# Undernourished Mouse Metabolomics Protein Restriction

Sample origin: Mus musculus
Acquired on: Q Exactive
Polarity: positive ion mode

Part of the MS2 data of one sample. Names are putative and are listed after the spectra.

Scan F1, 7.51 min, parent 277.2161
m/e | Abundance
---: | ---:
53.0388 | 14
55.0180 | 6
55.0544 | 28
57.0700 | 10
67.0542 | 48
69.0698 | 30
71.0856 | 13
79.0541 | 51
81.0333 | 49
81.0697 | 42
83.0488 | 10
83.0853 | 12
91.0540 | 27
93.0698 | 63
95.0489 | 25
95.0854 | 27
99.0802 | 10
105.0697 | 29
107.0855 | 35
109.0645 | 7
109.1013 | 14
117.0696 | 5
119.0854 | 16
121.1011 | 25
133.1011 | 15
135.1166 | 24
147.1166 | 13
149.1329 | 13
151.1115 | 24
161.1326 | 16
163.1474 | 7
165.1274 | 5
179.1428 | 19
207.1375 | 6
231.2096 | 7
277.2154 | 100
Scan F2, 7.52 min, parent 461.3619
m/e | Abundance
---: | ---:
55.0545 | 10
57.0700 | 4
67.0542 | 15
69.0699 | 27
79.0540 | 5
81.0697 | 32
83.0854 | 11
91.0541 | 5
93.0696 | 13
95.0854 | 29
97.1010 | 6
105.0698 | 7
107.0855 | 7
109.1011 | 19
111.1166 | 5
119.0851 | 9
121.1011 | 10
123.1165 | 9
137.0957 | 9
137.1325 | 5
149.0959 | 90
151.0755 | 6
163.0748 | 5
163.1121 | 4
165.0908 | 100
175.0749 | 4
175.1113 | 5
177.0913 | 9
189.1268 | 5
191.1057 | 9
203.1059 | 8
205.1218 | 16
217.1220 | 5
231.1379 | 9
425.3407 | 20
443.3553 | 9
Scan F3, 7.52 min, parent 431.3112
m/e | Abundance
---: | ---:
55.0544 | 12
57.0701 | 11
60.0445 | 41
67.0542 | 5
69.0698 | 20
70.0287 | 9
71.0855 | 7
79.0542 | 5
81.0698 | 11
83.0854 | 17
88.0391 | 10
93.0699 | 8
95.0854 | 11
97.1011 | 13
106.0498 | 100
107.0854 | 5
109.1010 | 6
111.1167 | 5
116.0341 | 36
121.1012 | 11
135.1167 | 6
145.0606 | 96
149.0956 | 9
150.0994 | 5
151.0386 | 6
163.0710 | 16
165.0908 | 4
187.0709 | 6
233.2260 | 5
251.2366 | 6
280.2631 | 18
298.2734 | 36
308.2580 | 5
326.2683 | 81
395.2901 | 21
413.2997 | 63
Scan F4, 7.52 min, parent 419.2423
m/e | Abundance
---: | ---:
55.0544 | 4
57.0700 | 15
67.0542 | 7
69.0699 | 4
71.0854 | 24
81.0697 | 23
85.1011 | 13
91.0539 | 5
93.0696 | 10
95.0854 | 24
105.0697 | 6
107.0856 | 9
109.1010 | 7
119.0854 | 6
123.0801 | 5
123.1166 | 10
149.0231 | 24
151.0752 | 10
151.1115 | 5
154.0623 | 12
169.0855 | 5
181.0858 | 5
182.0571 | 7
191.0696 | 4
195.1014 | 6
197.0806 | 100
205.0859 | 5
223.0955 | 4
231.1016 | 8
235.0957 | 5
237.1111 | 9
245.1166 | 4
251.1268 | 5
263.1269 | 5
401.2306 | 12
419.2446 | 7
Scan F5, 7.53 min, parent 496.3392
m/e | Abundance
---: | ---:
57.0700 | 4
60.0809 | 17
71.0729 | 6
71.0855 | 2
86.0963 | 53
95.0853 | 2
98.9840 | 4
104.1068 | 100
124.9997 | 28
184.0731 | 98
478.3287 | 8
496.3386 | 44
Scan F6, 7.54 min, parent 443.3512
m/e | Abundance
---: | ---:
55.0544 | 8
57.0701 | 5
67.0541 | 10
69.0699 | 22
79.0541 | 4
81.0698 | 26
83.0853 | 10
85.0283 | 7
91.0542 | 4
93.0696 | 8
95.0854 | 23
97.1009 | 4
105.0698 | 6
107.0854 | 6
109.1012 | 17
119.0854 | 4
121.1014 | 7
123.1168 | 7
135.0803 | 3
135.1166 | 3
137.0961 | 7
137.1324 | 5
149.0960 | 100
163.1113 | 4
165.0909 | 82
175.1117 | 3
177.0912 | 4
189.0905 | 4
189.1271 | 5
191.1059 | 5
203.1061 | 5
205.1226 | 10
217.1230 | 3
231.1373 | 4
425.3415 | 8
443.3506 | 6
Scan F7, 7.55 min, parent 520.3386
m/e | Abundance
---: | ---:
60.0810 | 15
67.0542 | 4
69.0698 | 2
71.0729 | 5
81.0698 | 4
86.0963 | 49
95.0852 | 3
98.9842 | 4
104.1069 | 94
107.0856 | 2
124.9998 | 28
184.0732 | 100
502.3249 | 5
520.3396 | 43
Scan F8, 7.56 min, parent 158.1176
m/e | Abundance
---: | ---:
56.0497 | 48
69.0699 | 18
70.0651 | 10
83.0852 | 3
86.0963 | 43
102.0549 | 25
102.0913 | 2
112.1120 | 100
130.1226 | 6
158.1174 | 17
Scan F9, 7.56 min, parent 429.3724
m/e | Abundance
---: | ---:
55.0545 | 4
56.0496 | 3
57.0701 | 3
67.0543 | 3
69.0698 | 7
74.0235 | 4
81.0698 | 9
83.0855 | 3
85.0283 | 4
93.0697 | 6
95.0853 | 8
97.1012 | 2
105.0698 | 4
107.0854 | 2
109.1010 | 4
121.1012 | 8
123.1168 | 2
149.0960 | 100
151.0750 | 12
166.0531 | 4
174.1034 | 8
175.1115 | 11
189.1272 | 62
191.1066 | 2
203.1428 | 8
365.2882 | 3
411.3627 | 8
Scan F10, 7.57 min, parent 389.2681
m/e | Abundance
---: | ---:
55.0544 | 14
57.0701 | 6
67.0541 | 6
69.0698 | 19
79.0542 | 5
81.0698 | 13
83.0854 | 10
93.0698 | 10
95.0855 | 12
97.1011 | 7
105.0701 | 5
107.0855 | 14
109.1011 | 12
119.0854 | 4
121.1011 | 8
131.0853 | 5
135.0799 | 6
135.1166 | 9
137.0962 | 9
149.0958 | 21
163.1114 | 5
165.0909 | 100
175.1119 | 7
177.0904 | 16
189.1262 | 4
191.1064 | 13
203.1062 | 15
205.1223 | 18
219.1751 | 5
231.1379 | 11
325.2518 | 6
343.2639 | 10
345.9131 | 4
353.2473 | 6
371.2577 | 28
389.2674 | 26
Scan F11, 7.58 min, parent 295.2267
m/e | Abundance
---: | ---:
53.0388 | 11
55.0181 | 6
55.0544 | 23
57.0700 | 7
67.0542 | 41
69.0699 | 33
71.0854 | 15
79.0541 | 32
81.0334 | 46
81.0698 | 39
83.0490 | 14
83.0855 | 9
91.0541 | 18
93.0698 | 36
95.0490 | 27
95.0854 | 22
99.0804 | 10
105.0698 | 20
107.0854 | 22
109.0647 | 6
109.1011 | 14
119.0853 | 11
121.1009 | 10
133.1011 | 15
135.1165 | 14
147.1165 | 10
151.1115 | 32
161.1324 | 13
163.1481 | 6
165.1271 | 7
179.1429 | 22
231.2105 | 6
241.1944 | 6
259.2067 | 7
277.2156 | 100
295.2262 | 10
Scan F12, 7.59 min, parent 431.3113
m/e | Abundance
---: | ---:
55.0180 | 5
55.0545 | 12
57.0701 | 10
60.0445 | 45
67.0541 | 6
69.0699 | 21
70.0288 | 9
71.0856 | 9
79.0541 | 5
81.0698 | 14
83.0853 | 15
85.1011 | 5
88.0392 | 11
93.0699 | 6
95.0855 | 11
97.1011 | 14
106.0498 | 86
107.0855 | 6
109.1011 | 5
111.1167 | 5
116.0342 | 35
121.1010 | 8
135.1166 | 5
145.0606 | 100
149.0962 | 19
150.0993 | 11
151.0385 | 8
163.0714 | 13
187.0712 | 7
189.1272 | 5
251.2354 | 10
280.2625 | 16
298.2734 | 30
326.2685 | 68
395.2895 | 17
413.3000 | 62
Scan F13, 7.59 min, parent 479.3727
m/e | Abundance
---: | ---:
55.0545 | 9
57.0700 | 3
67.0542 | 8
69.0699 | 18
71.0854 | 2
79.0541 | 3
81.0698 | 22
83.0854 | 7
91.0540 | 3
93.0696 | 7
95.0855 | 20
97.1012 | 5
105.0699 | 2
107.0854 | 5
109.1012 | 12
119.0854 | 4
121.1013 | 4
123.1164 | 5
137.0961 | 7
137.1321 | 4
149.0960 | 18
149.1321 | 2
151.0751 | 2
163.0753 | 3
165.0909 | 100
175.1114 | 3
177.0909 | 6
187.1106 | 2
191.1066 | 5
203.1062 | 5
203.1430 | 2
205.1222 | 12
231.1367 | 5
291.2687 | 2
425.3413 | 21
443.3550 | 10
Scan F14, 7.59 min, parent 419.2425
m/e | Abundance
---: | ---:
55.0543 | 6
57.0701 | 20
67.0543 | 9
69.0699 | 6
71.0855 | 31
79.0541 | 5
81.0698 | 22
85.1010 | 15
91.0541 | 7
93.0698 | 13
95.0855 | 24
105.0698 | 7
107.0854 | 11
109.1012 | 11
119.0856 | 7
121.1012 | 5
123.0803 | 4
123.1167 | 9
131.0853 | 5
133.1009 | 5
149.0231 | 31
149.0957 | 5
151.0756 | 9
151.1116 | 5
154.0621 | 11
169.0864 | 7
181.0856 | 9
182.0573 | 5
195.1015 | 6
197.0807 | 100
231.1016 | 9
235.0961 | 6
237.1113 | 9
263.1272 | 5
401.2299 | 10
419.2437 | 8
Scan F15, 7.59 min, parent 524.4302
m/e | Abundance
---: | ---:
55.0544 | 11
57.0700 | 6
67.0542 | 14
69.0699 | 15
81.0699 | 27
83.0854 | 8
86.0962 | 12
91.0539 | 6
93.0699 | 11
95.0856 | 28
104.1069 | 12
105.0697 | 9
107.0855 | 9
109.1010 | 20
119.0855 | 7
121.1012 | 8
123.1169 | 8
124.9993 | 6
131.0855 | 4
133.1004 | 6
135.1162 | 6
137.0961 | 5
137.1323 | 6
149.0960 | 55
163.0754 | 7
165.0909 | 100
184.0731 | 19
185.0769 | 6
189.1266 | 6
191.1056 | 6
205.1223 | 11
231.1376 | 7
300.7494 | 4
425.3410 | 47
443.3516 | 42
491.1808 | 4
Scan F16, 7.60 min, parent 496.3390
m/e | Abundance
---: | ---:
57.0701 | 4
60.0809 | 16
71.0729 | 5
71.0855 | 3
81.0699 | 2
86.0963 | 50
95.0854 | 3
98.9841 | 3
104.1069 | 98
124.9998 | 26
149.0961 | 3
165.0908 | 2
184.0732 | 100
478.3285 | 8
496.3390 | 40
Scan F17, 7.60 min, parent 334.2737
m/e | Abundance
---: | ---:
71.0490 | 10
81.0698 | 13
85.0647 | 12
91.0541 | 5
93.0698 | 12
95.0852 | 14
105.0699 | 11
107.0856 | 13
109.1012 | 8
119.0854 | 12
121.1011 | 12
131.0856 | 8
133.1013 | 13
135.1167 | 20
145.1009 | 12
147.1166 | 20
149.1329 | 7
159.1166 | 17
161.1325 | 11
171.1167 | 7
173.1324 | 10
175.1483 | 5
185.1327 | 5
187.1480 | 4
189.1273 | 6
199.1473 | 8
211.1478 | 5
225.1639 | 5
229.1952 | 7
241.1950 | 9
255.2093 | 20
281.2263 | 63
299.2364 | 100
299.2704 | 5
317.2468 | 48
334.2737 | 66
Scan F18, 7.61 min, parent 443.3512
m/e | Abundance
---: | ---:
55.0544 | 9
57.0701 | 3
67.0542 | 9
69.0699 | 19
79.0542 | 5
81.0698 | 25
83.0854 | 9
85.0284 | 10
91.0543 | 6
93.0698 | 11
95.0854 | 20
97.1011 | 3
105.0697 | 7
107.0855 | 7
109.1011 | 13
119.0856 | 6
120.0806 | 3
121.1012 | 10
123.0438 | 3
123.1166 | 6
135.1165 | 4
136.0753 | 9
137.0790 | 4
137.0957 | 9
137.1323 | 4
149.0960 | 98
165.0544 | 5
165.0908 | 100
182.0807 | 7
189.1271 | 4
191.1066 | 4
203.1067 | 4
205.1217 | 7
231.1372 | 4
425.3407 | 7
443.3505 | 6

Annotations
F1 (277.2161): The ion is C18H29O2+.
Assigned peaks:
  m/z 53.0388 C4H5+
  m/z 55.0180 C3H3O+
  m/z 55.0544 C4H7+
  m/z 57.0700 C4H9+
  m/z 67.0542 C5H7+
  m/z 69.0698 C5H9+
  m/z 71.0856 C5H11+
  m/z 79.0541 C6H7+
  m/z 81.0333 C5H5O+
  m/z 81.0697 C6H9+
  m/z 83.0488 C5H7O+
  m/z 83.0853 C6H11+
  m/z 91.0540 C7H7+
  m/z 93.0698 C7H9+
  m/z 95.0489 C6H7O+
  m/z 95.0854 C7H11+
  m/z 99.0802 C6H11O+
  m/z 105.0697 C8H9+
  m/z 107.0855 C8H11+
  m/z 109.0645 C7H9O+
  m/z 109.1013 C8H13+
  m/z 117.0696 C9H9+
  m/z 119.0854 C9H11+
  m/z 121.1011 C9H13+
  m/z 133.1011 C10H13+
  m/z 135.1166 C10H15+
  m/z 147.1166 C11H15+
  m/z 149.1329 C11H17+
  m/z 151.1115 C10H15O+
  m/z 161.1326 C12H17+
  m/z 163.1474 C12H19+
  m/z 165.1274 C11H17O+
  m/z 179.1428 C12H19O+ (C6H10O lost)
  m/z 207.1375 C13H19O2+ (C5H10 lost)
  m/z 231.2096 C17H27+ (CH2O2 lost)
  m/z 277.2154 precursor
F2 (461.3619): The ion is C29H49O4+.
Assigned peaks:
  m/z 55.0545 C4H7+
  m/z 67.0542 C5H7+
  m/z 69.0699 C5H9+
  m/z 79.0540 C6H7+
  m/z 81.0697 C6H9+
  m/z 83.0854 C6H11+
  m/z 91.0541 C7H7+
  m/z 93.0696 C7H9+
  m/z 95.0854 C7H11+
  m/z 97.1010 C7H13+
  m/z 105.0698 C8H9+
  m/z 107.0855 C8H11+
  m/z 109.1011 C8H13+
  m/z 111.1166 C8H15+
  m/z 119.0851 C9H11+
  m/z 121.1011 C9H13+
  m/z 123.1165 C9H15+
  m/z 137.0957 C9H13O+
  m/z 137.1325 C10H17+
  m/z 149.0959 C10H13O+
  m/z 151.0755 C9H11O2+
  m/z 163.0748 C10H11O2+
  m/z 163.1121 C11H15O+
  m/z 165.0908 C10H13O2+
  m/z 175.1113 C12H15O+
  m/z 177.0913 C11H13O2+
  m/z 189.1268 C13H17O+
  m/z 191.1057 C12H15O2+
  m/z 203.1059 C13H15O2+
  m/z 205.1218 C13H17O2+
  m/z 217.1220 C14H17O2+
  m/z 231.1379 C15H19O2+
  m/z 425.3407 C29H45O2+ (2 H2O lost)
F3 (431.3112): C22H43N2O6+; most likely C22H42N2O6 as [M+H]+. No structure assigned. Estimated probability 0.97.
Assigned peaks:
  m/z 55.0544 C4H7+
  m/z 57.0701 C4H9+
  m/z 60.0445 C2H6NO+
  m/z 67.0542 C5H7+
  m/z 69.0698 C5H9+
  m/z 70.0287 C3H4NO+
  m/z 71.0855 C5H11+
  m/z 79.0542 C6H7+
  m/z 81.0698 C6H9+
  m/z 83.0854 C6H11+
  m/z 88.0391 C3H6NO2+
  m/z 93.0699 C7H9+
  m/z 95.0854 C7H11+
  m/z 97.1011 C7H13+
  m/z 106.0498 C3H8NO3+
  m/z 107.0854 C8H11+
  m/z 109.1010 C8H13+
  m/z 111.1167 C8H15+
  m/z 116.0341 C4H6NO3+
  m/z 121.1012 C9H13+
  m/z 135.1167 C10H15+
  m/z 145.0606 C5H9N2O3+
  m/z 149.0956 C10H13O+
  m/z 151.0386 C8H7O3+
  m/z 163.0710 C5H11N2O4+
  m/z 165.0908 C10H13O2+
  m/z 187.0709 C7H11N2O4+
  m/z 233.2260 C17H29+
  m/z 251.2366 C17H31O+
  m/z 280.2631 C18H34NO+
  m/z 298.2734 C18H36NO2+
  m/z 308.2580 C19H34NO2+
  m/z 326.2683 C19H36NO3+
  m/z 395.2901 C22H39N2O4+ (2 H2O lost)
  m/z 413.2997 C22H41N2O5+ (H2O lost)
Chance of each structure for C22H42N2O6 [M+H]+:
  N-3-hydroxy-13-methyl-hexadecanoyl glycyl-serine, CC(C)CCCCCCCCCCCC(O)CC(=O)NCC(=O)NC(CO)C(=O)O, p=30%
  CCCCCCCCCCCCCCC(O)CC(=O)NCC(=O)NC(CO)C(=O)O (in silico), p=3%
  CCCC(C)CCCCCCCCCC(O)CC(=O)NCC(=O)NC(CO)C(=O)O, p=3%
  none of these, p=64%
F4 (419.2423): Ion formula probably C24H35O6+. Estimated probability 0.71.
Assigned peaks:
  m/z 55.0544 C4H7+
  m/z 57.0700 C4H9+
  m/z 67.0542 C5H7+
  m/z 71.0854 C5H11+
  m/z 81.0697 C6H9+
  m/z 85.1011 C6H13+
  m/z 91.0539 C7H7+
  m/z 93.0696 C7H9+
  m/z 95.0854 C7H11+
  m/z 105.0697 C8H9+
  m/z 107.0856 C8H11+
  m/z 109.1010 C8H13+
  m/z 119.0854 C9H11+
  m/z 123.0801 C8H11O+
  m/z 123.1166 C9H15+
  m/z 149.0231 C8H5O3+
  m/z 151.0752 C9H11O2+
  m/z 151.1115 C10H15O+
  m/z 154.0623 C8H10O3+•
  m/z 169.0855 C9H13O3+
  m/z 181.0858 C10H13O3+
  m/z 191.0696 C11H11O3+
  m/z 195.1014 C11H15O3+
  m/z 197.0806 C10H13O4+
  m/z 205.0859 C12H13O3+
  m/z 231.1016 C14H15O3+
  m/z 235.0957 C13H15O4+
  m/z 237.1111 C13H17O4+
  m/z 245.1166 C15H17O3+
  m/z 251.1268 C14H19O4+
  m/z 263.1269 C15H19O4+
  m/z 401.2306 C24H33O5+ (H2O lost)
  m/z 419.2446 precursor
F5 (496.3392): Lipid: LPC 16:0 (C24H50NO7P, [M+H]+).
Assigned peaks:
  m/z 57.0700 C4H9+
  m/z 60.0809 C3H10N+
  m/z 86.0963 C5H12N+
  m/z 104.1068 C5H14NO+
  m/z 124.9997 C2H6O4P+
  m/z 184.0731 C5H15NO4P+
  m/z 478.3287 C24H49NO6P+ (H2O lost)
  m/z 496.3386 precursor
F6 (443.3512): The ion is C29H47O3+.
Assigned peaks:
  m/z 55.0544 C4H7+
  m/z 57.0701 C4H9+
  m/z 67.0541 C5H7+
  m/z 69.0699 C5H9+
  m/z 81.0698 C6H9+
  m/z 83.0853 C6H11+
  m/z 85.0283 C4H5O2+
  m/z 91.0542 C7H7+
  m/z 93.0696 C7H9+
  m/z 95.0854 C7H11+
  m/z 105.0698 C8H9+
  m/z 107.0854 C8H11+
  m/z 109.1012 C8H13+
  m/z 119.0854 C9H11+
  m/z 121.1014 C9H13+
  m/z 123.1168 C9H15+
  m/z 137.0961 C9H13O+
  m/z 137.1324 C10H17+
  m/z 149.0960 C10H13O+
  m/z 165.0909 C10H13O2+
  m/z 177.0912 C11H13O2+
  m/z 189.1271 C13H17O+
  m/z 191.1059 C12H15O2+
  m/z 203.1061 C13H15O2+
  m/z 205.1226 C13H17O2+
  m/z 231.1373 C15H19O2+
  m/z 425.3415 C29H45O2+ (H2O lost)
  m/z 443.3506 precursor
F7 (520.3386): lysophosphatidylcholine; LPC 18:2; C26H50NO7P; [M+H]+.
Assigned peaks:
  m/z 60.0810 C3H10N+
  m/z 67.0542 C5H7+
  m/z 81.0698 C6H9+
  m/z 86.0963 C5H12N+
  m/z 98.9842 H4O4P+
  m/z 104.1069 C5H14NO+
  m/z 124.9998 C2H6O4P+
  m/z 184.0732 C5H15NO4P+
  m/z 520.3396 precursor
F8 (158.1176): C8H16NO2+; most likely C8H15NO2 as [M+H]+. No structure assigned.
Assigned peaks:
  m/z 56.0497 C3H6N+
  m/z 69.0699 C5H9+ (C3H7NO2 lost)
  m/z 70.0651 C4H8N+ (C4H8O2 lost)
  m/z 86.0963 C5H12N+ (C3H4O2 lost)
  m/z 102.0549 C4H8NO2+ (C4H8 lost)
  m/z 112.1120 C7H14N+ (CH2O2 lost)
  m/z 130.1226 C7H16NO+ (CO lost)
  m/z 158.1174 precursor
Chance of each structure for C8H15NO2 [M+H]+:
  2-(ethenylamino)-4-methylpentanoic acid, C=CNC(CC(C)C)C(=O)O, p=13%
  2-methyl-4-(2-methylpropyl)-1,3-oxazolidin-5-one, CC(C)CC1NC(C)OC1=O, p=4%
  none of these, p=83%
F9 (429.3724): The ion is C29H49O2+.
Assigned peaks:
  m/z 69.0698 C5H9+
  m/z 81.0698 C6H9+
  m/z 93.0697 C7H9+
  m/z 95.0853 C7H11+
  m/z 109.1010 C8H13+
  m/z 121.1012 C9H13+
  m/z 149.0960 C10H13O+
  m/z 151.0750 C9H11O2+
  m/z 175.1115 C12H15O+
  m/z 189.1272 C13H17O+
  m/z 203.1428 C14H19O+
  m/z 411.3627 C29H47O+ (H2O lost)
Chance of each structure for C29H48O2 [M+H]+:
  CC(C)=CCCC(C)CCCC(C)CCCC1(C)CCc2c(C)c(O)c(C)c(C)c2O1, p=9%
  Cc1cc(C)c2c(c1C)OC(C)(CCCC(C)CCCC(C)CCCC1(C)CO1)CC2 (in silico), p=6%
  Cc1cc(C)c2c(c1C)OC(C)(CCCC(C)CCCC(C)CCCC(C)C=O)CC2 (in silico), p=4%
  none of these, p=81%
F10 (389.2681): The ion is C24H37O4+. Estimated probability 1.00.
Assigned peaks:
  m/z 55.0544 C4H7+
  m/z 57.0701 C4H9+
  m/z 67.0541 C5H7+
  m/z 69.0698 C5H9+
  m/z 79.0542 C6H7+
  m/z 81.0698 C6H9+
  m/z 83.0854 C6H11+
  m/z 93.0698 C7H9+
  m/z 95.0855 C7H11+
  m/z 97.1011 C7H13+
  m/z 105.0701 C8H9+
  m/z 107.0855 C8H11+
  m/z 109.1011 C8H13+
  m/z 119.0854 C9H11+
  m/z 121.1011 C9H13+
  m/z 131.0853 C10H11+
  m/z 135.0799 C9H11O+
  m/z 135.1166 C10H15+
  m/z 137.0962 C9H13O+
  m/z 149.0958 C10H13O+
  m/z 163.1114 C11H15O+
  m/z 165.0909 C10H13O2+
  m/z 175.1119 C12H15O+
  m/z 177.0904 C11H13O2+
  m/z 189.1262 C13H17O+
  m/z 191.1064 C12H15O2+
  m/z 203.1062 C13H15O2+
  m/z 205.1223 C13H17O2+
  m/z 219.1751 C15H23O+
  m/z 231.1379 C15H19O2+
  m/z 325.2518 C23H33O+ (CH2O2 + H2O lost)
  m/z 343.2639 C23H35O2+ (CH2O2 lost)
  m/z 353.2473 C24H33O2+ (2 H2O lost)
  m/z 371.2577 C24H35O3+ (H2O lost)
  m/z 389.2674 precursor
F11 (295.2267): The ion is C18H31O3+.
Assigned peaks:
  m/z 53.0388 C4H5+
  m/z 55.0181 C3H3O+
  m/z 55.0544 C4H7+
  m/z 57.0700 C4H9+
  m/z 67.0542 C5H7+
  m/z 69.0699 C5H9+
  m/z 71.0854 C5H11+
  m/z 79.0541 C6H7+
  m/z 81.0334 C5H5O+
  m/z 81.0698 C6H9+
  m/z 83.0490 C5H7O+
  m/z 83.0855 C6H11+
  m/z 91.0541 C7H7+
  m/z 93.0698 C7H9+
  m/z 95.0490 C6H7O+
  m/z 95.0854 C7H11+
  m/z 99.0804 C6H11O+
  m/z 105.0698 C8H9+
  m/z 107.0854 C8H11+
  m/z 109.0647 C7H9O+
  m/z 109.1011 C8H13+
  m/z 119.0853 C9H11+
  m/z 121.1009 C9H13+
  m/z 133.1011 C10H13+
  m/z 135.1165 C10H15+
  m/z 147.1165 C11H15+
  m/z 151.1115 C10H15O+
  m/z 161.1324 C12H17+
  m/z 163.1481 C12H19+
  m/z 165.1271 C11H17O+
  m/z 179.1429 C12H19O+
  m/z 231.2105 C17H27+ (CH2O2 + H2O lost)
  m/z 241.1944 C18H25+ (3 H2O lost)
  m/z 277.2156 C18H29O2+ (H2O lost)
  m/z 295.2262 precursor
F12 (431.3113): C22H43N2O6+; most likely C22H42N2O6 as [M+H]+. No structure assigned.
Assigned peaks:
  m/z 55.0180 C3H3O+
  m/z 55.0545 C4H7+
  m/z 57.0701 C4H9+
  m/z 60.0445 C2H6NO+
  m/z 67.0541 C5H7+
  m/z 69.0699 C5H9+
  m/z 70.0288 C3H4NO+
  m/z 71.0856 C5H11+
  m/z 79.0541 C6H7+
  m/z 81.0698 C6H9+
  m/z 83.0853 C6H11+
  m/z 85.1011 C6H13+
  m/z 88.0392 C3H6NO2+
  m/z 93.0699 C7H9+
  m/z 95.0855 C7H11+
  m/z 97.1011 C7H13+
  m/z 106.0498 C3H8NO3+
  m/z 107.0855 C8H11+
  m/z 109.1011 C8H13+
  m/z 111.1167 C8H15+
  m/z 116.0342 C4H6NO3+
  m/z 121.1010 C9H13+
  m/z 135.1166 C10H15+
  m/z 145.0606 C5H9N2O3+
  m/z 149.0962 C10H13O+
  m/z 151.0385 C8H7O3+
  m/z 163.0714 C5H11N2O4+
  m/z 187.0712 C7H11N2O4+
  m/z 189.1272 C13H17O+
  m/z 280.2625 C18H34NO+
  m/z 298.2734 C18H36NO2+
  m/z 326.2685 C19H36NO3+
  m/z 395.2895 C22H39N2O4+ (2 H2O lost)
  m/z 413.3000 C22H41N2O5+ (H2O lost)
Chance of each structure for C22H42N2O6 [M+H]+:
  N-3-hydroxy-13-methyl-hexadecanoyl glycyl-serine, CC(C)CCCCCCCCCCCC(O)CC(=O)NCC(=O)NC(CO)C(=O)O, p=30%
  CCCCCCCCCCCCCCC(O)CC(=O)NCC(=O)NC(CO)C(=O)O (in silico), p=3%
  CCCC(C)CCCCCCCCCC(O)CC(=O)NCC(=O)NC(CO)C(=O)O, p=3%
  none of these, p=64%
F13 (479.3727): The ion is C29H51O5+.
Assigned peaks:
  m/z 55.0545 C4H7+
  m/z 67.0542 C5H7+
  m/z 69.0699 C5H9+
  m/z 81.0698 C6H9+
  m/z 83.0854 C6H11+
  m/z 93.0696 C7H9+
  m/z 95.0855 C7H11+
  m/z 97.1012 C7H13+
  m/z 107.0854 C8H11+
  m/z 109.1012 C8H13+
  m/z 123.1164 C9H15+
  m/z 137.0961 C9H13O+
  m/z 137.1321 C10H17+
  m/z 149.0960 C10H13O+
  m/z 165.0909 C10H13O2+
  m/z 177.0909 C11H13O2+
  m/z 191.1066 C12H15O2+
  m/z 203.1062 C13H15O2+
  m/z 205.1222 C13H17O2+
  m/z 231.1367 C15H19O2+
  m/z 425.3413 C29H45O2+ (3 H2O lost)
F14 (419.2425): Ion formula probably C24H35O6+.
Assigned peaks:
  m/z 55.0543 C4H7+
  m/z 57.0701 C4H9+
  m/z 67.0543 C5H7+
  m/z 69.0699 C5H9+
  m/z 71.0855 C5H11+
  m/z 79.0541 C6H7+
  m/z 81.0698 C6H9+
  m/z 85.1010 C6H13+
  m/z 91.0541 C7H7+
  m/z 93.0698 C7H9+
  m/z 95.0855 C7H11+
  m/z 105.0698 C8H9+
  m/z 107.0854 C8H11+
  m/z 109.1012 C8H13+
  m/z 119.0856 C9H11+
  m/z 121.1012 C9H13+
  m/z 123.0803 C8H11O+
  m/z 123.1167 C9H15+
  m/z 131.0853 C10H11+
  m/z 133.1009 C10H13+
  m/z 149.0231 C8H5O3+
  m/z 149.0957 C10H13O+
  m/z 151.0756 C9H11O2+
  m/z 151.1116 C10H15O+
  m/z 154.0621 C8H10O3+•
  m/z 169.0864 C9H13O3+
  m/z 181.0856 C10H13O3+
  m/z 195.1015 C11H15O3+
  m/z 197.0807 C10H13O4+
  m/z 231.1016 C14H15O3+
  m/z 235.0961 C13H15O4+
  m/z 237.1113 C13H17O4+
  m/z 263.1272 C15H19O4+
  m/z 419.2437 precursor
F15 (524.4302): Ion formula probably C31H58NO5+.
Assigned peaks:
  m/z 55.0544 C4H7+
  m/z 57.0700 C4H9+
  m/z 67.0542 C5H7+
  m/z 69.0699 C5H9+
  m/z 81.0699 C6H9+
  m/z 83.0854 C6H11+
  m/z 91.0539 C7H7+
  m/z 93.0699 C7H9+
  m/z 95.0856 C7H11+
  m/z 105.0697 C8H9+
  m/z 107.0855 C8H11+
  m/z 109.1010 C8H13+
  m/z 119.0855 C9H11+
  m/z 121.1012 C9H13+
  m/z 123.1169 C9H15+
  m/z 131.0855 C10H11+
  m/z 133.1004 C10H13+
  m/z 135.1162 C10H15+
  m/z 137.0961 C9H13O+
  m/z 137.1323 C10H17+
  m/z 149.0960 C10H13O+
  m/z 163.0754 C10H11O2+
  m/z 165.0909 C10H13O2+
  m/z 184.0731 C9H12O4+•
  m/z 189.1266 C13H17O+
  m/z 191.1056 C12H15O2+
  m/z 205.1223 C13H17O2+
  m/z 231.1376 C15H19O2+
  m/z 425.3410 C29H45O2+ (C2H13NO3 lost)
  m/z 443.3516 C29H47O3+ (C2H11NO2 lost)
F16 (496.3390): Lipid: LPC 16:0 (C24H50NO7P, [M+H]+).
Assigned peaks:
  m/z 60.0809 C3H10N+
  m/z 86.0963 C5H12N+
  m/z 104.1069 C5H14NO+
  m/z 124.9998 C2H6O4P+
  m/z 184.0732 C5H15NO4P+
  m/z 478.3285 C24H49NO6P+ (H2O lost)
  m/z 496.3390 precursor
F17 (334.2737): The ion is C21H36NO2+.
Assigned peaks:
  m/z 71.0490 C4H7O+
  m/z 81.0698 C6H9+
  m/z 85.0647 C5H9O+
  m/z 91.0541 C7H7+
  m/z 93.0698 C7H9+
  m/z 95.0852 C7H11+
  m/z 105.0699 C8H9+
  m/z 107.0856 C8H11+
  m/z 109.1012 C8H13+
  m/z 119.0854 C9H11+
  m/z 121.1011 C9H13+
  m/z 131.0856 C10H11+
  m/z 133.1013 C10H13+
  m/z 135.1167 C10H15+
  m/z 145.1009 C11H13+
  m/z 147.1166 C11H15+
  m/z 149.1329 C11H17+
  m/z 159.1166 C12H15+
  m/z 161.1325 C12H17+
  m/z 171.1167 C13H15+
  m/z 173.1324 C13H17+
  m/z 175.1483 C13H19+
  m/z 187.1480 C14H19+
  m/z 189.1273 C13H17O+
  m/z 229.1952 C17H25+
  m/z 241.1950 C18H25+ (C3H11NO2 lost)
  m/z 281.2263 C21H29+ (2 H2O + NH3 lost)
  m/z 299.2364 C21H31O+ (H2O + NH3 lost)
  m/z 317.2468 C21H33O2+ (NH3 lost)
  m/z 334.2737 precursor
F18 (443.3512): The ion is C29H47O3+. Class: Prenol lipids.
Assigned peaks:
  m/z 55.0544 C4H7+
  m/z 67.0542 C5H7+
  m/z 69.0699 C5H9+
  m/z 79.0542 C6H7+
  m/z 81.0698 C6H9+
  m/z 83.0854 C6H11+
  m/z 85.0284 C4H5O2+
  m/z 91.0543 C7H7+
  m/z 93.0698 C7H9+
  m/z 95.0854 C7H11+
  m/z 105.0697 C8H9+
  m/z 107.0855 C8H11+
  m/z 109.1011 C8H13+
  m/z 119.0856 C9H11+
  m/z 121.1012 C9H13+
  m/z 123.1166 C9H15+
  m/z 135.1165 C10H15+
  m/z 137.0957 C9H13O+
  m/z 137.1323 C10H17+
  m/z 149.0960 C10H13O+
  m/z 165.0544 C9H9O3+
  m/z 165.0908 C10H13O2+
  m/z 189.1271 C13H17O+
  m/z 191.1066 C12H15O2+
  m/z 205.1217 C13H17O2+
  m/z 425.3407 C29H45O2+ (H2O lost)
  m/z 443.3505 precursor
